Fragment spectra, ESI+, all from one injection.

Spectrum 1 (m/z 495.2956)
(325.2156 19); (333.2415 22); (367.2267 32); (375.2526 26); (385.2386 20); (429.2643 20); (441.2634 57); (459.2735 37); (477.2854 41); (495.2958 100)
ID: Best ion formula, uncertain: C27H43O8+. Confidence 0.81. RT 385 s.
Assigned peaks: 495.2958 C27H43O8+ precursor; 477.2854 C27H41O7+ loss of H2O; 459.2735 C27H39O6+ loss of 2 H2O; 441.2634 C27H37O5+ loss of 3 H2O; 429.2643 C26H37O5+ loss of CH6O3; 385.2386 C24H33O4+ loss of C3H10O4; 375.2526 C23H35O4+ loss of C4H8O4; 367.2267 C24H31O3+ loss of C3H12O5; 333.2415 C21H33O3+ loss of C6H10O5

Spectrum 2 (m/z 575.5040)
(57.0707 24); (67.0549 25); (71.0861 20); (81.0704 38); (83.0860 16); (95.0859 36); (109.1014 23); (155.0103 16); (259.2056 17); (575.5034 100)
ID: Ion C37H67O4+, likely [M+H-H2O]+ of C37H68O5; structure open. Class: Glycerolipids. Confidence 0.92. RT 389 s.
Assigned peaks: 575.5034 C37H67O4+ precursor; 259.2056 C18H27O+; 109.1014 C8H13+; 95.0859 C7H11+; 83.0860 C6H11+; 81.0704 C6H9+; 71.0861 C5H11+; 67.0549 C5H7+; 57.0707 C4H9+

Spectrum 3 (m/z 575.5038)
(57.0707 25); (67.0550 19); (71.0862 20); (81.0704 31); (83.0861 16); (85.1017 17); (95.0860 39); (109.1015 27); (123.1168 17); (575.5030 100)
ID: Ion C37H67O4+, likely [M+H-H2O]+ of C37H68O5; structure open. Class: Glycerolipids. Confidence 0.95. RT 392 s.
Assigned peaks: 575.5030 C37H67O4+ precursor; 123.1168 C9H15+; 109.1015 C8H13+; 95.0860 C7H11+; 85.1017 C6H13+; 83.0861 C6H11+; 81.0704 C6H9+; 71.0862 C5H11+; 67.0550 C5H7+; 57.0707 C4H9+

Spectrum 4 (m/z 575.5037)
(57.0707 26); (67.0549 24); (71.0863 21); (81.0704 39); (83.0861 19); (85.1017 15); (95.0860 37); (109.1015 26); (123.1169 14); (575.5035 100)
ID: Ion C37H67O4+, likely [M+H-H2O]+ of C37H68O5; structure open. Class: Glycerolipids. Confidence 0.94. RT 393 s.
Assigned peaks: 575.5035 C37H67O4+ precursor; 123.1169 C9H15+; 109.1015 C8H13+; 95.0860 C7H11+; 85.1017 C6H13+; 83.0861 C6H11+; 81.0704 C6H9+; 71.0863 C5H11+; 67.0549 C5H7+; 57.0707 C4H9+

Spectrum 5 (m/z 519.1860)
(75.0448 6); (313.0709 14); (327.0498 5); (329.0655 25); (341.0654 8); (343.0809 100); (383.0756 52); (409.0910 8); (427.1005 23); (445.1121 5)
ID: Ion C26H31O11+, likely [M+H]+ of C26H30O11; structure open. Class: Flavonoids. Confidence 0.98. RT 394 s.
Assigned peaks: 445.1121 C22H21O10+ loss of C4H10O; 343.0809 C18H15O7+ loss of C8H16O4; 341.0654 C18H13O7+ loss of C8H18O4; 329.0655 C17H13O7+ loss of C9H18O4; 327.0498 C17H11O7+ loss of C9H20O4; 313.0709 C17H13O6+; 75.0448 C3H7O2+

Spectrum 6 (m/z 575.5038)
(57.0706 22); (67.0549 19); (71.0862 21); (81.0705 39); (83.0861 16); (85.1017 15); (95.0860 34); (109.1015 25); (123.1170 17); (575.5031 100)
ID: Ion C37H67O4+, likely [M+H-H2O]+ of C37H68O5; structure open. Class: Glycerolipids. Confidence 0.95. RT 395 s.
Assigned peaks: 575.5031 C37H67O4+ precursor; 123.1170 C9H15+; 109.1015 C8H13+; 95.0860 C7H11+; 85.1017 C6H13+; 83.0861 C6H11+; 81.0705 C6H9+; 71.0862 C5H11+; 67.0549 C5H7+; 57.0706 C4H9+

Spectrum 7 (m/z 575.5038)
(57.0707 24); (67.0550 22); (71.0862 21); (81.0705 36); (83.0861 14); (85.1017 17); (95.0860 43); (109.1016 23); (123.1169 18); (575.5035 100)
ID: Ion C37H67O4+, likely [M+H-H2O]+ of C37H68O5; structure open. Class: Glycerolipids. Confidence 0.95. RT 396 s.
Assigned peaks: 575.5035 C37H67O4+ precursor; 123.1169 C9H15+; 109.1016 C8H13+; 95.0860 C7H11+; 85.1017 C6H13+; 83.0861 C6H11+; 81.0705 C6H9+; 71.0862 C5H11+; 67.0550 C5H7+; 57.0707 C4H9+

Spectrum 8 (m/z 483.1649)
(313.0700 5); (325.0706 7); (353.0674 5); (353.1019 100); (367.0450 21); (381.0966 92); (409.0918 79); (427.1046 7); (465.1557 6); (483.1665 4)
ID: Best ion formula, uncertain: C26H27O9+. Confidence 0.76. RT 398 s.
Assigned peaks: 483.1665 C26H27O9+ precursor; 465.1557 C26H25O8+ loss of H2O; 427.1046 C22H19O9+ loss of C4H8; 409.0918 C22H17O8+ loss of C4H10O; 381.0966 C21H17O7+ loss of C5H10O2; 367.0450 C19H11O8+ loss of C7H16O; 353.1019 C20H17O6+ loss of C6H10O3; 353.0674 C19H13O7+ loss of C7H14O2; 325.0706 C18H13O6+ loss of C8H14O3; 313.0700 C17H13O6+ loss of C9H14O3

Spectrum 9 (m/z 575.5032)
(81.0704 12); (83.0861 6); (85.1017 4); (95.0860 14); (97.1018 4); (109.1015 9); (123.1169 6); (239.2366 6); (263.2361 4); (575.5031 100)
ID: The ion is best explained as C37H67O4+. RT 398 s.
Assigned peaks: 575.5031 C37H67O4+ precursor; 263.2361 C18H31O+; 239.2366 C16H31O+; 123.1169 C9H15+; 109.1015 C8H13+; 97.1018 C7H13+; 95.0860 C7H11+; 85.1017 C6H13+; 83.0861 C6H11+; 81.0704 C6H9+

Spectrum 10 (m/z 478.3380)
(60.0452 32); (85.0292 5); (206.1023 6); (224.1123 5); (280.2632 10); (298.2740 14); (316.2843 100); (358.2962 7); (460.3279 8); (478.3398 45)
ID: Ion formula C24H48NO8+; adduct and structure open. Class: Sphingolipids. Confidence 0.96. RT 401 s.
Assigned peaks: 478.3398 C24H48NO8+ precursor; 460.3279 C24H46NO7+ loss of H2O; 358.2962 C20H40NO4+ loss of C4H8O4; 316.2843 C18H38NO3+ loss of C6H10O5; 298.2740 C18H36NO2+ loss of C6H12O6; 280.2632 C18H34NO+ loss of C6H14O7; 224.1123 C8H18NO6+; 206.1023 C8H16NO5+; 85.0292 C4H5O2+; 60.0452 C2H6NO+

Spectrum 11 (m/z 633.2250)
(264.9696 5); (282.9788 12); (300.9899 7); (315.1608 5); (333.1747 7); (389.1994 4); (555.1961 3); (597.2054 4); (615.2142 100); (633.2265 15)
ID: Unknown. RT 403 s.

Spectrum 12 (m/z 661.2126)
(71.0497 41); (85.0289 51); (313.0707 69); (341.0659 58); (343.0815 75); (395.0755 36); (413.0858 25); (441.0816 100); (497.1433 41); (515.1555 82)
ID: Ion C32H37O15+, likely [M+H]+ of C32H36O15; structure open. Class: Flavonoids. Confidence 0.94. RT 404 s.
Assigned peaks: 515.1555 C26H27O11+ loss of C6H10O4; 497.1433 C26H25O10+ loss of C6H12O5; 441.0816 C22H17O10+; 413.0858 C21H17O9+; 395.0755 C21H15O8+; 343.0815 C18H15O7+; 341.0659 C18H13O7+; 313.0707 C17H13O6+; 85.0289 C4H5O2+; 71.0497 C4H7O+

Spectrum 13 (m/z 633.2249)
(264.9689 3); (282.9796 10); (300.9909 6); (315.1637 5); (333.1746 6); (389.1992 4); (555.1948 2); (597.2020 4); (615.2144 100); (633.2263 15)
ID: No annotation. RT 404 s.

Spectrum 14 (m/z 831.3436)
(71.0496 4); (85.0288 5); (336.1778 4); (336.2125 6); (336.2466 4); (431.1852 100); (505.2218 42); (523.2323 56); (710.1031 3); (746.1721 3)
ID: No confident match or formula. RT 405 s.

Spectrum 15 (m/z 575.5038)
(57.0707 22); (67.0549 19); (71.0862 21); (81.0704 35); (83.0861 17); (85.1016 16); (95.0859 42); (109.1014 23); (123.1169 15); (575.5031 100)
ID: Ion formula C37H67O4+; adduct and structure open. Class: Glycerolipids. Confidence 1.00. RT 406 s.
Assigned peaks: 575.5031 C37H67O4+ precursor; 123.1169 C9H15+; 109.1014 C8H13+; 95.0859 C7H11+; 85.1016 C6H13+; 83.0861 C6H11+; 81.0704 C6H9+; 71.0862 C5H11+; 67.0549 C5H7+; 57.0707 C4H9+

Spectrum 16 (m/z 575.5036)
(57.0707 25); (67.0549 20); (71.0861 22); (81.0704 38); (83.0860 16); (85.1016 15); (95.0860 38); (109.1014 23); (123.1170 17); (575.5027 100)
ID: Ion formula C37H67O4+; adduct and structure open. Class: Glycerolipids. Confidence 1.00. RT 407 s.
Assigned peaks: 575.5027 C37H67O4+ precursor; 123.1170 C9H15+; 109.1014 C8H13+; 95.0860 C7H11+; 85.1016 C6H13+; 83.0860 C6H11+; 81.0704 C6H9+; 71.0861 C5H11+; 67.0549 C5H7+; 57.0707 C4H9+

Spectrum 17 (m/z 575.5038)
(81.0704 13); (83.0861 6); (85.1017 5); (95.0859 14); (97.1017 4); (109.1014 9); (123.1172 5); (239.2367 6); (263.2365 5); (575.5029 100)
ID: Ion formula C37H67O4+; adduct and structure open. Class: Glycerolipids. Confidence 1.00. RT 409 s.
Assigned peaks: 575.5029 C37H67O4+ precursor; 263.2365 C18H31O+; 239.2367 C16H31O+; 123.1172 C9H15+; 109.1014 C8H13+; 97.1017 C7H13+; 95.0859 C7H11+; 85.1017 C6H13+; 83.0861 C6H11+; 81.0704 C6H9+

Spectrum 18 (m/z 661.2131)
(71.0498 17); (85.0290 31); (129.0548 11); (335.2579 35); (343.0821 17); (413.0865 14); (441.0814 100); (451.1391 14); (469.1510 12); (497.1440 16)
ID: Ion C32H37O15+, likely [M+H]+ of C32H36O15; structure open. Class: Flavonoids. Confidence 0.91. RT 409 s.
Assigned peaks: 497.1440 C26H25O10+ loss of C6H12O5; 469.1510 C25H25O9+ loss of C7H12O6; 451.1391 C25H23O8+; 441.0814 C22H17O10+; 413.0865 C21H17O9+; 343.0821 C18H15O7+; 129.0548 C6H9O3+; 85.0290 C4H5O2+; 71.0498 C4H7O+

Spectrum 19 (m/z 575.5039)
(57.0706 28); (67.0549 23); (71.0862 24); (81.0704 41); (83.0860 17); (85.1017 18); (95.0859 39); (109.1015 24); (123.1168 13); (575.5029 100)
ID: Ion formula C37H67O4+; adduct and structure open. Class: Glycerolipids. Confidence 1.00. RT 410 s.
Assigned peaks: 575.5029 C37H67O4+ precursor; 123.1168 C9H15+; 109.1015 C8H13+; 95.0859 C7H11+; 85.1017 C6H13+; 83.0860 C6H11+; 81.0704 C6H9+; 71.0862 C5H11+; 67.0549 C5H7+; 57.0706 C4H9+

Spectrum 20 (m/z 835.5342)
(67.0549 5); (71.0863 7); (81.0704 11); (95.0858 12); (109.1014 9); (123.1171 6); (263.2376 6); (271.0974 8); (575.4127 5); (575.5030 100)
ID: Ion C43H80O13P+, likely [M+H]+ of C43H79O13P; structure open. Class: Glycerophospholipids. Confidence 0.97. RT 410 s.
Assigned peaks: 575.5030 C37H67O4+; 271.0974 C16H15O4+; 263.2376 C18H31O+; 123.1171 C9H15+; 109.1014 C8H13+; 95.0858 C7H11+; 81.0704 C6H9+; 71.0863 C5H11+; 67.0549 C5H7+

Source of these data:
Source: Senna hebecarpa
Mass spectrometer: Orbitrap Fusion
Study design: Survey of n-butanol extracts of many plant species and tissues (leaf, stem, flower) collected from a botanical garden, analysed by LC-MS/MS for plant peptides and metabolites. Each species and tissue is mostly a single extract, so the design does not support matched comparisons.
Setting: botanical garden, adult live plants
Data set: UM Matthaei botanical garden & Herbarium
Keywords: Plant peptides
